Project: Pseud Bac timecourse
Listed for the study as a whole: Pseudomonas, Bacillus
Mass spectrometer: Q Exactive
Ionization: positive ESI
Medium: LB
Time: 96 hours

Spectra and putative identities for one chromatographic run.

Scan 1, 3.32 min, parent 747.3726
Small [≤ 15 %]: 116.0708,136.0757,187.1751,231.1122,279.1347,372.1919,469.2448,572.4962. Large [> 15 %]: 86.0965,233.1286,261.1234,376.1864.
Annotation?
C39H51N6O9+; most likely C39H50N6O9 as [M+H]+. No structure assigned. Class: Polypeptides. Confidence 0.95.
Peak formulas, by exact mass: 86.0965 C5H12N+ | 116.0708 C5H10NO2+ | 136.0757 C8H10NO+ | 233.1286 C13H17N2O2+ | 261.1234 C14H17N2O3+ | 376.1864 C19H26N3O5+
Candidates for C39H50N6O9 [M+H]+, with the chance of each: 18% CC(C)CC(NC(=O)C(Cc1ccccc1)NC(=O)C1CCC(=O)N1)C(=O)N1CCCC1C(=O)NC(Cc1ccc(O)cc1)C(=O)N1CCCC1C(=O)O (in silico) | 82% none of these

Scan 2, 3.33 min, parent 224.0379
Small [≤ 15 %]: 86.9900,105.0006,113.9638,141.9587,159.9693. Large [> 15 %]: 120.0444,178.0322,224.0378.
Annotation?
[M+H]+ of C10H9NO3S: Dihydroaeruginoic acid, O=C(O)C1CSC(c2ccccc2O)=N1. Class: Carboxylic acids and derivatives. Confidence 0.93.
Peak formulas, by exact mass: 86.9900 C3H3OS+ (loss of C7H7NO2) | 105.0006 C3H5O2S+ (loss of C7H5NO) | 113.9638 C3NO2S+ (loss of C7H10O) | 120.0444 C7H6NO+ (loss of C3H4O2S) | 141.9587 C4NO3S+ (loss of C6H10) | 178.0322 C9H8NOS+ (loss of CH2O2) | 224.0378 precursor
Candidates for C10H9NO3S [M+H]+, with the chance of each: 93% Dihydroaeruginoic acid, O=C(O)C1CSC(c2ccccc2O)=N1 | 7% none of these

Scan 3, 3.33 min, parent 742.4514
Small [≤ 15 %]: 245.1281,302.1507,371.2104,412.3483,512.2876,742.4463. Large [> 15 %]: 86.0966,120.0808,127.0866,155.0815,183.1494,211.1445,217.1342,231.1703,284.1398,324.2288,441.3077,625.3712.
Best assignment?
C38H60N7O8+; most likely C38H59N7O8 as [M+H]+. No structure assigned. Class: Polypeptides. Confidence 0.95.
Peak formulas, by exact mass: 86.0966 C5H12N+ | 120.0808 C8H10N+ | 127.0866 C6H11N2O+ | 155.0815 C7H11N2O2+ | 183.1494 C10H19N2O+ | 211.1445 C11H19N2O2+ | 217.1342 C13H17N2O+ | 231.1703 C11H23N2O3+ | 245.1281 C14H17N2O2+ | 284.1398 C16H18N3O2+ | 302.1507 C16H20N3O3+ | 324.2288 C17H30N3O3+ | 441.3077 C22H41N4O5+ | 512.2876 C27H38N5O5+ | 742.4463 precursor
Candidates for C38H59N7O8 [M+H]+, with the chance of each: 48% CCC(C)C(NC(=O)C(NC(=O)C1CCCN1C(=O)C(Cc1ccccc1)NC(=O)C1CCCN1C(=O)CN)C(C)CC)C(=O)NC(C(=O)O)C(C)C | 12% CCC(C)C(NC(=O)C1CCCN1C(=O)C(Cc1ccccc1)NC(=O)C1CCCN1C(=O)CN)C(=O)NC(CC(C)C)C(=O)NC(C(=O)O)C(C)C | 40% none of these

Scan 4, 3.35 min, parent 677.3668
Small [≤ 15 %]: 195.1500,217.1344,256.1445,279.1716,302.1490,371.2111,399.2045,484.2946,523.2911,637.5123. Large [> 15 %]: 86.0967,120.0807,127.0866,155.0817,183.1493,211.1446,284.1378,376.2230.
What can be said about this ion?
C36H49N6O7+; most likely C36H48N6O7 as [M+H]+. No structure assigned. Class: Polypeptides. Confidence 0.99.
Peak formulas, by exact mass: 86.0967 C5H12N+ | 120.0807 C8H10N+ | 127.0866 C6H11N2O+ | 155.0817 C7H11N2O2+ | 183.1493 C10H19N2O+ | 211.1446 C11H19N2O2+ | 217.1344 C13H17N2O+ | 279.1716 C15H23N2O3+ | 376.2230 C20H30N3O4+

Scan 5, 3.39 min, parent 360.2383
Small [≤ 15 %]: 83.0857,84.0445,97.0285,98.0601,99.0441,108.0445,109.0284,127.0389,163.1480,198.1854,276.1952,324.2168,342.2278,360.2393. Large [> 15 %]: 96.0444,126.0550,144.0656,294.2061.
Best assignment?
Ion formula C18H34NO6+; adduct and structure open. Confidence 1.00.
Peak formulas, by exact mass: 84.0445 C4H6NO+ | 96.0444 C5H6NO+ | 98.0601 C5H8NO+ | 109.0284 C6H5O2+ | 126.0550 C6H8NO2+ | 144.0656 C6H10NO3+ | 276.1952 C17H26NO2+ (loss of CH8O4) | 294.2061 C17H28NO3+ (loss of CH6O3) | 324.2168 C18H30NO4+ (loss of 2 H2O) | 342.2278 C18H32NO5+ (loss of H2O) | 360.2393 precursor

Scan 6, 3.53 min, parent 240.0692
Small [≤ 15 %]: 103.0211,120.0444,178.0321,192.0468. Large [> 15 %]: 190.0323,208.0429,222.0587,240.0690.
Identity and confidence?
C11H14NO3S+; most likely C11H13NO3S as [M+H]+. No structure assigned. Confidence 0.97.
Peak formulas, by exact mass: 103.0211 C4H7OS+ (loss of C7H7NO2) | 120.0444 C7H6NO+ (loss of C4H8O2S) | 178.0321 C9H8NOS+ (loss of C2H6O2) | 190.0323 C10H8NOS+ (loss of CH6O2) | 208.0429 C10H10NO2S+ (loss of CH4O) | 222.0587 C11H12NO2S+ (loss of H2O) | 240.0690 precursor
Candidates for C11H13NO3S [M+H]+, with the chance of each: 9% COC(O)C1CSC(c2ccccc2O)=N1 (in silico) | 4% COCC1(O)CSC(c2ccccc2O)=N1 (in silico) | 3% COC1(CO)CSC(c2ccccc2O)=N1 (in silico) | 3% COC1SC(c2ccccc2O)=NC1CO (in silico) | 81% none of these

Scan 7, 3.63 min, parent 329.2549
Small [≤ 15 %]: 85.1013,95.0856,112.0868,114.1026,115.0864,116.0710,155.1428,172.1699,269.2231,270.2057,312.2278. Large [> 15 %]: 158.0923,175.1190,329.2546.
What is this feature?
C10:0 N-Acyl Arginine, C16H32N4O3, [M+H]+, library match (level 2). SMILES C(CCC)CCCCCC(=O)NC(CCCN=C(N)N)C(=O)O.
Peak formulas, by exact mass: 85.1013 C6H13+ from *CCCCCC | 95.0856 C7H11+ | 112.0868 C5H10N3+ | 114.1026 C5H12N3+ | 115.0864 C5H11N2O+ | 116.0710 C5H10NO2+ | 155.1428 C10H19O+ from *C(=O)CCCCCCCCC | 158.0923 C6H12N3O2+ from *C(CCCN=C(N)N)C(=O)O | 172.1699 C10H22NO+ from *NC(=O)CCCCCCCCC | 175.1190 C6H15N4O2+ from *NC(CCCN=C(N)N)C(=O)O | 269.2231 C15H29N2O2+ (loss of CH4N2O) | 270.2057 C15H28NO3+ from *CCCC(NC(=O)CCCCCCCCC)C(=O)O | 312.2278 C16H30N3O3+ (loss of NH3) | 329.2546 precursor

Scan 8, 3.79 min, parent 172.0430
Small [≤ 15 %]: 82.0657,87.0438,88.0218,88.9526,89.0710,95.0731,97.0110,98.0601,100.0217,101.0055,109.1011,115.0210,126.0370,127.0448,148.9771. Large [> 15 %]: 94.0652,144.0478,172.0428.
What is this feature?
Ion formula C7H10NO2S+; adduct and structure open. Confidence 0.97.
Peak formulas, by exact mass: 94.0652 C6H8N+ (loss of CH2O2S) | 98.0601 C5H8NO+ (loss of C2H2OS) | 100.0217 C4H6NS+ (loss of C3H4O2) | 101.0055 C4H5OS+ (loss of C3H5NO) | 126.0370 C6H8NS+ (loss of CH2O2) | 144.0478 C6H10NOS+ (loss of CO) | 172.0428 precursor

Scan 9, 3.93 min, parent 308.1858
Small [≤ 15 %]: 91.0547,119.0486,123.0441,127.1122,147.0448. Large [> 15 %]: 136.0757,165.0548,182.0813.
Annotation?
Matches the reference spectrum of Tyr-C8:0. Formula C17H25NO4, ion [M+H]+, structure CCCCCCCC(=O)NC(Cc1ccc(O)cc1)C(=O)O. Belongs to Organic acids and derivatives > Carboxylic acids and derivatives.
Peak formulas, by exact mass: 91.0547 C7H7+ benzyl/tropylium | 119.0486 C8H7O+ (loss of C9H19NO3) | 123.0441 C7H7O2+ (loss of C10H19NO2) | 127.1122 C8H15O+ from *C(=O)CCCCCCC | 136.0757 C8H10NO+ tyrosine immonium | 147.0448 C9H7O2+ (loss of C8H19NO2) | 165.0548 C9H9O3+ from *C(Cc1ccc(O)cc1)C(=O)O | 182.0813 C9H12NO3+ from *NC(Cc1ccc(O)cc1)C(=O)O

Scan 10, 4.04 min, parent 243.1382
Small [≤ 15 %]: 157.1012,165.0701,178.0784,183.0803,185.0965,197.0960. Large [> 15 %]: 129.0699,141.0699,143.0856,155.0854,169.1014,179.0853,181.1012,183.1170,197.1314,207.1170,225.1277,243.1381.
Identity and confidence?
Ion formula C16H19O2+; adduct and structure open. Confidence 1.00.
Peak formulas, by exact mass: 129.0699 C10H9+ (loss of C6H10O2) | 141.0699 C11H9+ (loss of C5H10O2) | 143.0856 C11H11+ (loss of C5H8O2) | 155.0854 C12H11+ (loss of C4H8O2) | 165.0701 C13H9+ (loss of C3H10O2) | 169.1014 C13H13+ (loss of C3H6O2) | 179.0853 C14H11+ (loss of C2H8O2) | 181.1012 C14H13+ (loss of C2H6O2) | 183.0803 C13H11O+ (loss of C3H8O) | 183.1170 C14H15+ (loss of C2H4O2) | 197.0960 C14H13O+ (loss of C2H6O) | 207.1170 C16H15+ (loss of 2 H2O) | 225.1277 C16H17O+ (loss of H2O) | 243.1381 precursor

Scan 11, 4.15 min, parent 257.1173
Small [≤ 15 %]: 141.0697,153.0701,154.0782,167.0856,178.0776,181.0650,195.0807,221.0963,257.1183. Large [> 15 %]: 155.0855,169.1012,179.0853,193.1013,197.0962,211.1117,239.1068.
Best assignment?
Ion formula C16H17O3+; adduct and structure open. Confidence 1.00.
Peak formulas, by exact mass: 141.0697 C11H9+ (loss of C5H8O3) | 153.0701 C12H9+ (loss of C4H8O3) | 155.0855 C12H11+ (loss of C4H6O3) | 167.0856 C13H11+ (loss of C3H6O3) | 169.1012 C13H13+ (loss of C3H4O3) | 179.0853 C14H11+ (loss of C2H6O3) | 193.1013 C15H13+ (loss of CH2O2 + H2O) | 195.0807 C14H11O+ (loss of C2H6O2) | 197.0962 C14H13O+ (loss of C2H4O2) | 211.1117 C15H15O+ (loss of CH2O2) | 221.0963 C16H13O+ (loss of 2 H2O) | 239.1068 C16H15O2+ (loss of H2O) | 257.1183 precursor

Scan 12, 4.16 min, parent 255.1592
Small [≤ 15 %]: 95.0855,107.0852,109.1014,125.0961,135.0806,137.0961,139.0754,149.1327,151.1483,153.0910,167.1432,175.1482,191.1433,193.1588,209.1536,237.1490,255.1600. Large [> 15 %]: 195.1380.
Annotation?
Ion formula C14H23O4+; adduct and structure open. Confidence 0.99.
Peak formulas, by exact mass: 109.1014 C8H13+ (loss of C6H10O4) | 137.0961 C9H13O+ (loss of C5H10O3) | 139.0754 C8H11O2+ (loss of C6H12O2) | 149.1327 C11H17+ (loss of C3H6O4) | 151.1483 C11H19+ (loss of C3H4O4) | 167.1432 C11H19O+ (loss of C3H4O3) | 191.1433 C13H19O+ (loss of CH2O2 + H2O) | 193.1588 C13H21O+ (loss of CH2O3) | 195.1380 C12H19O2+ (loss of C2H4O2) | 209.1536 C13H21O2+ (loss of CH2O2) | 237.1490 C14H21O3+ (loss of H2O) | 255.1600 precursor

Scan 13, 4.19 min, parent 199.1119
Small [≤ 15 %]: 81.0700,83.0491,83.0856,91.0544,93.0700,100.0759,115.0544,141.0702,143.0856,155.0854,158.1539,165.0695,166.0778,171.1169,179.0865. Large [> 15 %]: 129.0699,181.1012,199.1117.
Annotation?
Ion formula C14H15O+; adduct and structure open. Confidence 1.00.
Peak formulas, by exact mass: 83.0491 C5H7O+ (loss of C9H8) | 93.0700 C7H9+ (loss of C7H6O) | 115.0544 C9H7+ (loss of C5H8O) | 129.0699 C10H9+ (loss of C4H6O) | 141.0702 C11H9+ (loss of C3H6O) | 143.0856 C11H11+ (loss of C3H4O) | 155.0854 C12H11+ (loss of C2H4O) | 166.0778 C13H10+• | 171.1169 C13H15+ (loss of CO) | 181.1012 C14H13+ (loss of H2O) | 199.1117 precursor

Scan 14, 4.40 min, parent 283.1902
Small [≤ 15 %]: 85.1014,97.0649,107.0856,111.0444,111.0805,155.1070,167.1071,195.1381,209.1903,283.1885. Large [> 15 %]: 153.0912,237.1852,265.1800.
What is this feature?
C16H27O4+; most likely C16H26O4 as [M+H]+. No structure assigned. Confidence 1.00.
Peak formulas, by exact mass: 85.1014 C6H13+ (loss of C10H14O4) | 97.0649 C6H9O+ (loss of C10H18O3) | 111.0444 C6H7O2+ (loss of C10H20O2) | 153.0912 C9H13O2+ (loss of C7H14O2) | 155.1070 C9H15O2+ (loss of C7H12O2) | 209.1903 C14H25O+ (loss of C2H2O3) | 237.1852 C15H25O2+ (loss of CH2O2) | 265.1800 C16H25O3+ (loss of H2O) | 283.1885 precursor

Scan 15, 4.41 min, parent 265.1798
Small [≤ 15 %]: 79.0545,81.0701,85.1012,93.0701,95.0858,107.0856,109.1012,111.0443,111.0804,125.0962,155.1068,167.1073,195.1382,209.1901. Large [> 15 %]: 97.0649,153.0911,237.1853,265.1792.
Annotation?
Ion formula C16H25O3+; adduct and structure open. Confidence 0.96.
Peak formulas, by exact mass: 85.1012 C6H13+ (loss of C10H12O3) | 95.0858 C7H11+ (loss of C9H14O3) | 97.0649 C6H9O+ (loss of C10H16O2) | 107.0856 C8H11+ (loss of C8H14O3) | 111.0443 C6H7O2+ (loss of C10H18O) | 111.0804 C7H11O+ (loss of C9H14O2) | 153.0911 C9H13O2+ (loss of C7H12O) | 167.1073 C10H15O2+ (loss of C6H10O) | 209.1901 C14H25O+ (loss of C2O2) | 237.1853 C15H25O2+ (loss of CO) | 265.1792 precursor

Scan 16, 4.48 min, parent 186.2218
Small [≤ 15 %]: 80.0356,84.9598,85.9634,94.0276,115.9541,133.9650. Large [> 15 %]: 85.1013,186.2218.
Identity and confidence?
Ion formula C12H28N+; adduct and structure open. Class: Organonitrogen compounds. Confidence 0.99.
Peak formulas, by exact mass: 85.1013 C6H13+ (loss of C6H15N) | 186.2218 precursor

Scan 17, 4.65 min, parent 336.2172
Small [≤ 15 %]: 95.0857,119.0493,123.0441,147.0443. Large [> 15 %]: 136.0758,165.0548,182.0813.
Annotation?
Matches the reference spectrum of C10:0 N-Acyl Tyrosine. Formula C19H29NO4, ion [M+H]+, structure CCCCCCCCCC(=O)NC(Cc1ccc(O)cc1)C(=O)O. Compound class: Carboxylic acids and derivatives.
Peak formulas, by exact mass: 95.0857 C7H11+ | 119.0493 C8H7O+ | 123.0441 C7H7O2+ | 136.0758 C8H10NO+ tyrosine immonium | 147.0443 C9H7O2+ (loss of C10H23NO2) | 165.0548 C9H9O3+ from *C(Cc1ccc(O)cc1)C(=O)O | 182.0813 C9H12NO3+ from *NC(Cc1ccc(O)cc1)C(=O)O

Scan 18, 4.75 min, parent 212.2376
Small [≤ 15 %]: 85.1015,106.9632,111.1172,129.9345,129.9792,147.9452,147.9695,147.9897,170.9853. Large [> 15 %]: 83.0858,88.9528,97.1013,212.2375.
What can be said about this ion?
Ion formula C14H30N+; adduct and structure open. Confidence 1.00.
Peak formulas, by exact mass: 83.0858 C6H11+ (loss of C8H19N) | 97.1013 C7H13+ (loss of C7H17N) | 111.1172 C8H15+ (loss of C6H15N) | 212.2375 precursor

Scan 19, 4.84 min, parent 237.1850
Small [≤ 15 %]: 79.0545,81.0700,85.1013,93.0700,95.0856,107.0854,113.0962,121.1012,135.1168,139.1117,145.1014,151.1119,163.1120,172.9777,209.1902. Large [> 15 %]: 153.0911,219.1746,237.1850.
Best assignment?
Ion formula C15H25O2+; adduct and structure open. Confidence 1.00.
Peak formulas, by exact mass: 79.0545 C6H7+ (loss of C9H18O2) | 81.0700 C6H9+ (loss of C9H16O2) | 85.1013 C6H13+ (loss of C9H12O2) | 93.0700 C7H9+ (loss of C8H16O2) | 95.0856 C7H11+ (loss of C8H14O2) | 107.0854 C8H11+ (loss of C7H14O2) | 113.0962 C7H13O+ (loss of C8H12O) | 121.1012 C9H13+ (loss of C6H12O2) | 135.1168 C10H15+ (loss of C5H10O2) | 139.1117 C9H15O+ (loss of C6H10O) | 151.1119 C10H15O+ (loss of C5H10O) | 153.0911 C9H13O2+ (loss of C6H12) | 163.1120 C11H15O+ (loss of C4H10O) | 209.1902 C14H25O+ (loss of CO) | 219.1746 C15H23O+ (loss of H2O) | 237.1850 precursor

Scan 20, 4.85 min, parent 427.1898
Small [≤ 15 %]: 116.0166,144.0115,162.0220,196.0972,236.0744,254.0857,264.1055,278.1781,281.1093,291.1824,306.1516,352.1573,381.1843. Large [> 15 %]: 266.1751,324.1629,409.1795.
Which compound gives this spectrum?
C20H31N2O6S+; most likely C20H30N2O6S as [M+H]+. No structure assigned. Class: Carboxylic acids and derivatives. Confidence 0.97.
Peak formulas, by exact mass: 116.0166 C4H6NOS+ | 196.0972 C10H14NO3+ | 236.0744 C12H14NO2S+ (loss of C8H17NO4) | 254.0857 C12H16NO3S+ (loss of C8H15NO3) | 264.1055 C14H18NO2S+ (loss of C6H13NO4) | 266.1751 C15H24NO3+ (loss of C5H7NO3S) | 306.1516 C17H24NO2S+ (loss of C3H7NO4) | 324.1629 C17H26NO3S+ (loss of C3H5NO3) | 352.1573 C18H26NO4S+ (loss of C2H5NO2) | 381.1843 C19H29N2O4S+ (loss of CH2O2) | 409.1795 C20H29N2O5S+ (loss of H2O)

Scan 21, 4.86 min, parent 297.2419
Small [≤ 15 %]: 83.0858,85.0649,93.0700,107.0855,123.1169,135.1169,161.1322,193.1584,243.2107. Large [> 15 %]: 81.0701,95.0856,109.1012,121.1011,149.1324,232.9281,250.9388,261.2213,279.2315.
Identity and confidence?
Ion formula C18H33O3+; adduct and structure open. Confidence 1.00.
Peak formulas, by exact mass: 81.0701 C6H9+ | 83.0858 C6H11+ | 85.0649 C5H9O+ | 93.0700 C7H9+ | 95.0856 C7H11+ | 107.0855 C8H11+ (loss of C10H22O3) | 109.1012 C8H13+ (loss of C10H20O3) | 121.1011 C9H13+ (loss of C9H20O3) | 123.1169 C9H15+ (loss of C9H18O3) | 135.1169 C10H15+ (loss of C8H18O3) | 149.1324 C11H17+ (loss of C7H16O3) | 161.1322 C12H17+ (loss of C6H16O3) | 193.1584 C13H21O+ (loss of C5H12O2) | 243.2107 C18H27+ (loss of 3 H2O) | 261.2213 C18H29O+ (loss of 2 H2O) | 279.2315 C18H31O2+ (loss of H2O)

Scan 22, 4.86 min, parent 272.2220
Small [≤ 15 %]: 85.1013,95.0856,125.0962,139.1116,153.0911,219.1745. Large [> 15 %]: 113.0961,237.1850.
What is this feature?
C15H30NO3+; most likely C15H26O3 as [M+NH4]+. No structure assigned. Confidence 0.98.
Peak formulas, by exact mass: 85.1013 C6H13+ (loss of C9H17NO3) | 113.0961 C7H13O+ (loss of C8H17NO2) | 219.1745 C15H23O+ (loss of 2 H2O + NH3) | 237.1850 C15H25O2+ (loss of H2O + NH3)

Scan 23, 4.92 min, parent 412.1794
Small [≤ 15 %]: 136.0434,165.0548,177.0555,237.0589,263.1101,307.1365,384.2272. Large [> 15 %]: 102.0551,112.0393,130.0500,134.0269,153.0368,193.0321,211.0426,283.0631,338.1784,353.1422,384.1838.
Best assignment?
Ion formula C20H30NO6S+; adduct and structure open. Confidence 0.99.
Peak formulas, by exact mass: 102.0551 C4H8NO2+ | 112.0393 C5H6NO2+ | 130.0500 C5H8NO3+ | 134.0269 C4H8NO2S+ | 136.0434 C4H10NO2S+ | 153.0368 C8H9OS+ | 165.0548 C9H9O3+ | 177.0555 C10H9O3+ | 193.0321 C10H9O2S+ | 211.0426 C10H11O3S+ | 237.0589 C12H13O3S+ (loss of C8H17NO3) | 263.1101 C15H19O2S+ (loss of C5H11NO4) | 283.0631 C13H15O5S+ (loss of C7H15NO) | 307.1365 C17H23O3S+ (loss of C3H7NO3) | 338.1784 C18H28NO3S+ (loss of C2H2O3) | 353.1422 C18H25O5S+ (loss of C2H5NO) | 384.1838 C19H30NO5S+ (loss of CO)

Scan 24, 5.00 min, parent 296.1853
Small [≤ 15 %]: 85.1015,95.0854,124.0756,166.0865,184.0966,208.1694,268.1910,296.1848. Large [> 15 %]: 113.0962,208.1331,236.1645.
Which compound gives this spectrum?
Ion formula C16H26NO4+; adduct and structure open. Confidence 1.00.
Peak formulas, by exact mass: 85.1015 C6H13+ | 113.0962 C7H13O+ (loss of C9H13NO3) | 124.0756 C7H10NO+ (loss of C9H16O3) | 166.0865 C9H12NO2+ (loss of C7H14O2) | 184.0966 C9H14NO3+ (loss of C7H12O) | 208.1331 C12H18NO2+ (loss of C4H8O2) | 236.1645 C14H22NO2+ (loss of C2H4O2) | 296.1848 precursor

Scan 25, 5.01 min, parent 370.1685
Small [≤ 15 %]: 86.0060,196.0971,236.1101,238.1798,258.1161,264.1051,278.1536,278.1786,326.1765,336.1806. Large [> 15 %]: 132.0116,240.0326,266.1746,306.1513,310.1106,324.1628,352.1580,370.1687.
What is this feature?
C18H28NO5S+; most likely C18H27NO5S as [M+H]+. No structure assigned. Class: Carboxylic acids and derivatives. Confidence 0.98.
Peak formulas, by exact mass: 86.0060 C3H4NS+ | 132.0116 C4H6NO2S+ | 196.0971 C10H14NO3+ (loss of C8H14O2S) | 236.1101 C13H18NOS+ (loss of C5H10O4) | 238.1798 C14H24NO2+ (loss of C4H4O3S) | 240.0326 C10H10NO4S+ (loss of C8H18O) | 258.1161 C12H20NO3S+ (loss of C6H8O2) | 264.1051 C14H18NO2S+ (loss of C4H10O3) | 266.1746 C15H24NO3+ (loss of C3H4O2S) | 306.1513 C17H24NO2S+ (loss of CH2O2 + H2O) | 310.1106 C15H20NO4S+ (loss of C3H8O) | 324.1628 C17H26NO3S+ (loss of CH2O2) | 336.1806 C18H26NO5+ (loss of H2S) | 352.1580 C18H26NO4S+ (loss of H2O) | 370.1687 precursor

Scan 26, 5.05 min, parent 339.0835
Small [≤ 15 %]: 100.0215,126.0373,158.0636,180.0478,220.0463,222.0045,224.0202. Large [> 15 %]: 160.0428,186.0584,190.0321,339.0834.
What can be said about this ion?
Level 3: C15H18N2O3S2 | [M+H]+ | Pyochelin Methyl Ester or isomer | COC(=O)C1CSC(C2CSC(c3ccccc3O)=N2)N1C. Class: Carboxylic acids and derivatives.
Peak formulas, by exact mass: 100.0215 C4H6NS+ | 126.0373 C6H8NS+ | 158.0636 C7H12NOS+ (loss of C8H7NO2S) | 160.0428 C6H10NO2S+ (loss of C9H9NOS) | 180.0478 C9H10NOS+ (loss of C6H9NO2S) | 186.0584 C8H12NO2S+ (loss of C7H7NOS) | 190.0321 C10H8NOS+ (loss of C5H11NO2S) | 222.0045 C10H8NOS2+ (loss of C5H11NO2) | 339.0834 precursor

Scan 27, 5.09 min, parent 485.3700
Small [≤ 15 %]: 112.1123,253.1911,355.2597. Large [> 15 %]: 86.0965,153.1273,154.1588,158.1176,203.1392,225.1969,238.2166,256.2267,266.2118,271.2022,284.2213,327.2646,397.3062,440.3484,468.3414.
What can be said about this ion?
Ion formula C25H49N4O5+; adduct and structure open. Class: Peptidomimetics. Confidence 1.00.
Peak formulas, by exact mass: 86.0965 C5H12N+ | 112.1123 C7H14N+ | 153.1273 C10H17O+ | 154.1588 C10H20N+ | 158.1176 C8H16NO2+ | 203.1392 C9H19N2O3+ | 225.1969 C13H25N2O+ | 238.2166 C15H28NO+ | 253.1911 C14H25N2O2+ | 256.2267 C15H30NO2+ | 266.2118 C16H28NO2+ | 271.2022 C14H27N2O3+ | 284.2213 C16H30NO3+ | 327.2646 C18H35N2O3+ (loss of C7H14N2O2) | 355.2597 C19H35N2O4+ (loss of C6H14N2O) | 397.3062 C22H41N2O4+ (loss of C3H8N2O) | 440.3484 C24H46N3O4+ (loss of CH3NO) | 468.3414 C25H46N3O5+ (loss of NH3)

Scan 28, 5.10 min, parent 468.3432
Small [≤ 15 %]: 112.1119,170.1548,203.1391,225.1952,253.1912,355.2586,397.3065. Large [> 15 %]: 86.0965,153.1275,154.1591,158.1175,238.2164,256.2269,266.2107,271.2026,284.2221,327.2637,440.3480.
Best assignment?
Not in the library, but it fragments like Xefoampeptide B (CCCCCCCC1CC(=O)NC(CC(C)C)C(=O)NC(CC(C)C)C(=O)NC(C(C)C)C(=O)O1) offset by -28.0313 = -C2H4. 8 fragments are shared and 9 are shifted. So [M+H]+ of C25H45N3O5. The formula is firmer than the structure. May be an in-source fragment of 27.
Peak formulas, by exact mass: 112.1119 C7H14N+ | 153.1275 C10H17O+ | 154.1591 C10H20N+ | 158.1175 C8H16NO2+ | 170.1548 C10H20NO+ | 203.1391 C9H19N2O3+ | 238.2164 C15H28NO+ | 253.1912 C14H25N2O2+ | 256.2269 C15H30NO2+ | 266.2107 C16H28NO2+ | 271.2026 C14H27N2O3+ (loss of C11H19NO2) | 284.2221 C16H30NO3+ (loss of C9H16N2O2) | 327.2637 C18H35N2O3+ (loss of C7H11NO2) | 355.2586 C19H35N2O4+ (loss of C6H11NO) | 397.3065 C22H41N2O4+ (loss of C3H5NO) | 440.3480 C24H46N3O4+ (loss of CO)

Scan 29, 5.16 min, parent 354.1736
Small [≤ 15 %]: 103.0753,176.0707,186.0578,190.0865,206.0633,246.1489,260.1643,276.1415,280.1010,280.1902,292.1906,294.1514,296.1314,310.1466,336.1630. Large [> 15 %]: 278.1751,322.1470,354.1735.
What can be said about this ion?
C18H28NO4S+; most likely C18H27NO4S as [M+H]+. No structure assigned. Confidence 0.86.
Peak formulas, by exact mass: 103.0753 C5H11O2+ | 176.0707 C10H10NO2+ (loss of C8H18O2S) | 186.0578 C8H12NO2S+ (loss of C10H16O2) | 190.0865 C11H12NO2+ (loss of C7H16O2S) | 206.0633 C11H12NOS+ (loss of C7H16O3) | 246.1489 C15H20NO2+ (loss of C3H8O2S) | 260.1643 C16H22NO2+ (loss of C2H6O2S) | 276.1415 C16H22NOS+ (loss of C2H6O3) | 278.1751 C16H24NO3+ (loss of C2H4OS) | 280.1010 C14H18NO3S+ (loss of C4H10O) | 280.1902 C16H26NO3+ (loss of C2H2OS) | 292.1906 C17H26NO3+ (loss of CH2OS) | 294.1514 C16H24NO2S+ (loss of C2H4O2) | 296.1314 C15H22NO3S+ (loss of C3H6O) | 310.1466 C16H24NO3S+ (loss of C2H4O) | 322.1470 C17H24NO3S+ (loss of CH4O) | 336.1630 C18H26NO3S+ (loss of H2O) | 354.1735 precursor
